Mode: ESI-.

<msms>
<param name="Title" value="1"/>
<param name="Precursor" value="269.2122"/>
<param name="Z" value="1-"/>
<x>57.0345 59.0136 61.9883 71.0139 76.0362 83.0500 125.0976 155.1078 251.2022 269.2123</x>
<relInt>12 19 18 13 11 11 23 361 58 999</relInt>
<annotation>"" "C2H3O2-" "" "" "" "" "C8H13O-" "C9H15O2-" "C16H27O2- (H2O lost)" "C16H29O3- precursor"</annotation>
</msms>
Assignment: The ion is C16H29O3-. Class: Fatty Acyls. Confidence 1.00. Collision energy 27.5.

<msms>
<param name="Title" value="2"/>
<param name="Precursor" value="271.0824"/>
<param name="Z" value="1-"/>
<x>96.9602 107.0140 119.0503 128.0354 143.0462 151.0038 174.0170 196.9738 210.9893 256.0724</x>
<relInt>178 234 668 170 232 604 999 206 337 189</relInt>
<annotation>"" "" "C8H7O-" "" "" "" "C6H6O6-•" "" "" ""</annotation>
</msms>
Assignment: The ion is C12H15O7-. Confidence 0.94. Collision energy 27.5.

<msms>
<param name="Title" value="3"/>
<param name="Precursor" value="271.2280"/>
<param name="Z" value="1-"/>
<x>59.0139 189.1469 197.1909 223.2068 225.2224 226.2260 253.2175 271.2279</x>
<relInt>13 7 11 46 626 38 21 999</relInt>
<annotation>"" "" "" "C15H27O- (CH4O2 lost)" "C15H29O- (CH2O2 lost)" "" "" "C16H31O3- precursor"</annotation>
</msms>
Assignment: The ion is C16H31O3-. Confidence 1.00. Collision energy 27.5.

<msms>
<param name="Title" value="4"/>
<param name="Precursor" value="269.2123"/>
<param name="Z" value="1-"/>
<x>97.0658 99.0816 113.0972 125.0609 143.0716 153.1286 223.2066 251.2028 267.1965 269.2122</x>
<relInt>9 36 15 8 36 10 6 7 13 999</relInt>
<annotation>"C6H9O-" "C6H11O-" "C7H13O-" "C7H9O2-" "C7H11O3-" "C10H17O-" "C15H27O- (CH2O2 lost)" "C16H27O2- (H2O lost)" "" "C16H29O3- precursor"</annotation>
</msms>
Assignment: The ion is C16H29O3-. Confidence 1.00. Collision energy 27.5.

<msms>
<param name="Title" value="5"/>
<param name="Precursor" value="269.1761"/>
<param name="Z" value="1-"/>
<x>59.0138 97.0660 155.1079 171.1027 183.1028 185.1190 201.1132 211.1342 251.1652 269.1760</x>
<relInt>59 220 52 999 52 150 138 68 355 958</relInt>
<annotation>"C2H3O2-" "C6H9O-" "C9H15O2-" "C9H15O3- (C6H10O lost)" "C10H15O3- (C5H10O lost)" "C10H17O3- (C5H8O lost)" "C10H17O4- (C5H8 lost)" "C12H19O3- (C3H6O lost)" "C15H23O3- (H2O lost)" "C15H25O4- precursor"</annotation>
</msms>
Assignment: The ion is C15H25O4-. Confidence 1.00. Collision energy 27.5.

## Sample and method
Study organism: Raphanus sativus
Acquired on: Q Exactive
Dataset: Reference metabolome of Raphanus sativus, several tissues, redundant spectra removed
